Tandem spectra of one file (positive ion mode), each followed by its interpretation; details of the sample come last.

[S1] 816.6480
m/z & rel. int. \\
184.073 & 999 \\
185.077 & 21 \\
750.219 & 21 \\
PC 38:1, C46H90NO8P, [M+H]+; phosphatidylcholine by its class-specific fragments.
Peak formulas, by exact mass: m/z 184.073 C5H15NO4P+

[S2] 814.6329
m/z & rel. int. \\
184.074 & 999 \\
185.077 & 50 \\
PC 38:2, C46H88NO8P, [M+H]+; phosphatidylcholine by its class-specific fragments.
Peak formulas, by exact mass: m/z 184.074 C5H15NO4P+

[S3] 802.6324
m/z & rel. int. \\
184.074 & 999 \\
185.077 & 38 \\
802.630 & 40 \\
Lipid: PC 37:1 (C45H88NO8P, [M+H]+). Only the total of carbons and double bonds is known.
Peak formulas, by exact mass: m/z 802.630 C45H89NO8P+ precursor; m/z 184.074 C5H15NO4P+

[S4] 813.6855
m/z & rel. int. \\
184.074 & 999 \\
[M+H]+ of SM 42:2;O2, C47H93N2O6P.
Peak formulas, by exact mass: m/z 184.074 C5H15NO4P+

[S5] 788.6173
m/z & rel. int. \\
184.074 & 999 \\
Likely formula C44H86NO8P ([M+H]+, ion C44H87NO8P+). Likely class: Glycerophospholipids.
Peak formulas, by exact mass: m/z 184.074 C5H15NO4P+

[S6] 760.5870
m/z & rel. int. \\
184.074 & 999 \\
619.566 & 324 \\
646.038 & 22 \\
The ion is C42H83NO8P+. Likely class: Glycerophospholipids.
Peak formulas, by exact mass: m/z 619.566 C40H75O4+; m/z 184.074 C5H15NO4P+

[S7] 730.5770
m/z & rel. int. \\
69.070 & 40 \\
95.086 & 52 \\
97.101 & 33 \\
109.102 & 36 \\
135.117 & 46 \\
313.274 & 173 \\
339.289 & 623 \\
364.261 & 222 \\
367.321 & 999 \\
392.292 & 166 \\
The ion is C41H81NO7P+. Likely class: Glycerophospholipids.
Peak formulas, by exact mass: m/z 392.292 C20H43NO4P+; m/z 367.321 C23H43O3+; m/z 364.261 C18H39NO4P+; m/z 339.289 C21H39O3+; m/z 313.274 C19H37O3+; m/z 135.117 C10H15+; m/z 95.086 C7H11+; m/z 69.070 C5H9+

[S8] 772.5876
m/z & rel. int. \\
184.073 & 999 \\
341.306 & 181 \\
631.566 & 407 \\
The ion is C43H83NO8P+. Likely class: Glycerophospholipids.
Peak formulas, by exact mass: m/z 631.566 C41H75O4+; m/z 341.306 C21H41O3+; m/z 184.073 C5H15NO4P+

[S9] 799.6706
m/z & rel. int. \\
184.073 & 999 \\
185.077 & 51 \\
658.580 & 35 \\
[M+H]+ of SM 41:2;O2, C46H91N2O6P.
Peak formulas, by exact mass: m/z 184.073 C5H15NO4P+

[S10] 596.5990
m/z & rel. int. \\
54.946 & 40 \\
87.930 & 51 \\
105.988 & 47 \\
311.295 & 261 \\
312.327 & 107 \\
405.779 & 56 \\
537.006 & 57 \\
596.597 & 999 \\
The ion is C38H78NO3+.
Peak formulas, by exact mass: m/z 596.597 C38H78NO3+ precursor; m/z 312.327 C20H42NO+; m/z 311.295 C20H39O2+

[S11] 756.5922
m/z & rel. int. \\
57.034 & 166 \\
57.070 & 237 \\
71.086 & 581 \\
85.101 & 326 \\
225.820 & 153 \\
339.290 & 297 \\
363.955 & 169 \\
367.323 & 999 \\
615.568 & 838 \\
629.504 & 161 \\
[M+H]+ of PE O-38:3, C43H82NO7P.
Peak formulas, by exact mass: m/z 629.504 C40H70O3P+; m/z 367.323 C26H41N+•; m/z 339.290 C21H39O3+; m/z 85.101 C6H13+; m/z 71.086 C5H11+; m/z 57.070 C4H9+; m/z 57.034 C3H5O+

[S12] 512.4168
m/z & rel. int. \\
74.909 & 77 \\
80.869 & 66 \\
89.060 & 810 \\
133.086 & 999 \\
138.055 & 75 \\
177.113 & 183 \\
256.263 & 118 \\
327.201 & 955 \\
Likely formula C26H54O8 ([M+NH4]+, ion C26H58NO8+). Likely class: Organooxygen compounds.
Peak formulas, by exact mass: m/z 327.201 C14H31O8+; m/z 256.263 C16H34NO+; m/z 177.113 C8H17O4+; m/z 133.086 C6H13O3+; m/z 89.060 C4H9O2+
Possible structures for C26H54O8 [M+NH4]+ (probability): 0.30 Dodecylheptaglycol, CCCCCCCCCCCCOCCOCCOCCOCCOCCOCCOCCO; 0.05 CCCCCCCCCCC(C)OCCOCCOCCOCCOCCOCCOCCO (in silico); 0.65 not listed

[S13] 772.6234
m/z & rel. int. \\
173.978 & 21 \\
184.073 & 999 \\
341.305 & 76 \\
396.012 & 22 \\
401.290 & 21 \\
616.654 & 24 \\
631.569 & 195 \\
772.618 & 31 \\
[M+H]+ of PC O-36:2, C44H86NO7P (rule-based lipid annotation). Only the total of carbons and double bonds is known.
Peak formulas, by exact mass: m/z 772.618 C44H87NO7P+ precursor; m/z 631.569 C41H75O4+; m/z 341.305 C21H41O3+; m/z 184.073 C5H15NO4P+

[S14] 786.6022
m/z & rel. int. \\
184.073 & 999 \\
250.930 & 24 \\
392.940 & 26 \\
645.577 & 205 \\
The ion is C44H85NO8P+. Likely class: Glycerophospholipids.
Peak formulas, by exact mass: m/z 184.073 C5H15NO4P+

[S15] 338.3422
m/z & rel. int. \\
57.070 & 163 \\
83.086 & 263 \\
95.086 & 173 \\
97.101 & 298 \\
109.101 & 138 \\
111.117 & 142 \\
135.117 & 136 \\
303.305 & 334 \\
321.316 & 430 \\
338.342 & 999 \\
Lipid FA 22:1 amide (C22H43NO, [M+H]+), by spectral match. (fatty acid amide).
Peak formulas, by exact mass: m/z 338.342 C22H44NO+ precursor; m/z 321.316 C22H41O+ (loss of NH3); m/z 303.305 C22H39+ (loss of H2O + NH3); m/z 135.117 C10H15+; m/z 111.117 C8H15+; m/z 109.101 C8H13+; m/z 97.101 C7H13+; m/z 95.086 C7H11+; m/z 83.086 C6H11+; m/z 57.070 C4H9+

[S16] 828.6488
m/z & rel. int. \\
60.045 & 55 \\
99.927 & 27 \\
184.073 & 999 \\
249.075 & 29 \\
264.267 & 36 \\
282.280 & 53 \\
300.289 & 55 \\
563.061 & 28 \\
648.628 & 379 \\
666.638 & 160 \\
The ion is C47H91NO8P+. Likely class: Glycerophospholipids.
Peak formulas, by exact mass: m/z 666.638 C42H84NO4+; m/z 648.628 C42H82NO3+; m/z 300.289 C18H38NO2+; m/z 282.280 C18H36NO+; m/z 184.073 C5H15NO4P+; m/z 60.045 C2H6NO+

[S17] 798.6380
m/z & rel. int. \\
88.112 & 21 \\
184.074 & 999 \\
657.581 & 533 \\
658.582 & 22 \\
Level 3: PC O-38:3 | C46H88NO7P | [M+H]+. Sum composition; the individual chains are not resolved.
Peak formulas, by exact mass: m/z 657.581 C43H77O4+; m/z 184.074 C5H15NO4P+

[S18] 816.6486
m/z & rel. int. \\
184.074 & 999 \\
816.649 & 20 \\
Likely formula C46H90NO8P ([M+H]+, ion C46H91NO8P+). Likely class: Glycerophospholipids.
Peak formulas, by exact mass: m/z 816.649 C46H91NO8P+ precursor; m/z 184.074 C5H15NO4P+

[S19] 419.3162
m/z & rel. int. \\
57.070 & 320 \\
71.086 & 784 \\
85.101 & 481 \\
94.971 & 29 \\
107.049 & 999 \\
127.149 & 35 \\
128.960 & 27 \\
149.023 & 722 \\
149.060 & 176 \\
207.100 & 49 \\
The ion is C26H43O4+.
Peak formulas, by exact mass: m/z 149.060 C9H9O2+; m/z 149.023 C8H5O3+; m/z 107.049 C7H7O+; m/z 85.101 C6H13+; m/z 71.086 C5H11+; m/z 57.070 C4H9+

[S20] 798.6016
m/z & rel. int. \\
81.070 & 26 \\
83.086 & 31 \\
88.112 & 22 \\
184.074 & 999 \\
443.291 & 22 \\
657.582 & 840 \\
The ion is C45H85NO8P+. Likely class: Glycerophospholipids.
Peak formulas, by exact mass: m/z 657.582 C43H77O4+; m/z 184.074 C5H15NO4P+

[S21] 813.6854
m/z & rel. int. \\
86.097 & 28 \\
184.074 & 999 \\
Likely formula C47H93N2O6P ([M+H]+, ion C47H94N2O6P+). Likely class: Sphingolipids.
Peak formulas, by exact mass: m/z 184.074 C5H15NO4P+

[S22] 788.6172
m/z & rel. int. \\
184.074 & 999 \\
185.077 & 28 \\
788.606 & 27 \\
Likely formula C44H86NO8P ([M+H]+, ion C44H87NO8P+). Likely class: Glycerophospholipids.
Peak formulas, by exact mass: m/z 184.074 C5H15NO4P+

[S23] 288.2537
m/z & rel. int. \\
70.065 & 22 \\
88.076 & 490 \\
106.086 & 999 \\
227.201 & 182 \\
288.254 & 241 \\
Lauryl diethanolamide, CCCCCCCCCCCC(=O)N(CCO)CCO or a close isomer (C16H33NO3, [M+H]+). Likely class: Fatty Acyls.
Peak formulas, by exact mass: m/z 288.254 C16H34NO3+ precursor; m/z 227.201 C14H27O2+ (loss of C2H7NO); m/z 106.086 C4H12NO2+; m/z 88.076 C4H10NO+
Possible structures for C16H33NO3 [M+H]+ (probability): 0.16 Lauryl diethanolamide, CCCCCCCCCCCC(=O)N(CCO)CCO; 0.84 not listed

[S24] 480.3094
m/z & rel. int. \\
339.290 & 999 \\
Fragments are those of a lysophosphatidylethanolamine. Mass fits LPE 18:1, C23H46NO7P, as [M+H]+.
Peak formulas, by exact mass: m/z 339.290 C21H39O3+

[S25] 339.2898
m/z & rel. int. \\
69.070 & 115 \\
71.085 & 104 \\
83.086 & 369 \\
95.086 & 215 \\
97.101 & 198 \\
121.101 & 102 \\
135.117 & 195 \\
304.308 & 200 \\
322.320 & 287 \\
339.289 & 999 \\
The ion is C21H39O3+. Likely class: Glycerolipids. May be an in-source fragment.
Peak formulas, by exact mass: m/z 339.289 C21H39O3+ precursor; m/z 135.117 C10H15+; m/z 121.101 C9H13+; m/z 97.101 C7H13+; m/z 95.086 C7H11+; m/z 83.086 C6H11+; m/z 71.085 C5H11+; m/z 69.070 C5H9+

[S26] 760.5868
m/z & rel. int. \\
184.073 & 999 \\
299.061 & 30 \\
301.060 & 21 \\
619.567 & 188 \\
The ion is C42H83NO8P+. Likely class: Glycerophospholipids.
Peak formulas, by exact mass: m/z 619.567 C40H75O4+; m/z 184.073 C5H15NO4P+

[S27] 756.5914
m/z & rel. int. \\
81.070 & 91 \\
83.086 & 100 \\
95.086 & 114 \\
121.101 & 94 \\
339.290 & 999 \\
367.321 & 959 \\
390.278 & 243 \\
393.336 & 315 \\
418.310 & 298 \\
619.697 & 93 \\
The ion is C43H83NO7P+. Likely class: Glycerophospholipids.
Peak formulas, by exact mass: m/z 418.310 C22H45NO4P+; m/z 393.336 C25H45O3+; m/z 367.321 C23H43O3+; m/z 339.290 C21H39O3+; m/z 121.101 C9H13+; m/z 95.086 C7H11+; m/z 83.086 C6H11+; m/z 81.070 C6H9+

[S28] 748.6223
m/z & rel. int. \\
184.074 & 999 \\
ether phosphatidylcholine; PC O-34:0; C42H86NO7P; [M+H]+.
Peak formulas, by exact mass: m/z 184.074 C5H15NO4P+

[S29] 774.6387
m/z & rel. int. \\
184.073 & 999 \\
Likely formula C44H88NO7P ([M+H]+, ion C44H89NO7P+). Likely class: Glycerophospholipids.
Peak formulas, by exact mass: m/z 184.073 C5H15NO4P+

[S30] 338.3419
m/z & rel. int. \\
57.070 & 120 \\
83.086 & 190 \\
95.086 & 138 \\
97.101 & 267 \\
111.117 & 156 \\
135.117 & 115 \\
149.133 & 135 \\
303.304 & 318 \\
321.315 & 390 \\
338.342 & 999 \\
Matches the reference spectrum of FA 22:1 amide: C22H43NO, ion [M+H]+. Class: fatty acid amide.
Peak formulas, by exact mass: m/z 338.342 C22H44NO+ precursor; m/z 321.315 C22H41O+ (loss of NH3); m/z 303.304 C22H39+ (loss of H2O + NH3); m/z 149.133 C11H17+; m/z 135.117 C10H15+; m/z 111.117 C8H15+; m/z 97.101 C7H13+; m/z 95.086 C7H11+; m/z 83.086 C6H11+; m/z 57.070 C4H9+

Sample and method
Organism or sample type: Homo sapiens
Instrument: Thermo Q Exactive Orbitrap
Sample metadata: extract: butanol-methanol 1:1; genotype: wild type control; material: prostate cancer cells; strain: 22Rv1; condition: 22rv1_CTL; chromatography: Reversed phase; Acquity CSH C18 (100 x 2.1mm, 1.7um)
Project: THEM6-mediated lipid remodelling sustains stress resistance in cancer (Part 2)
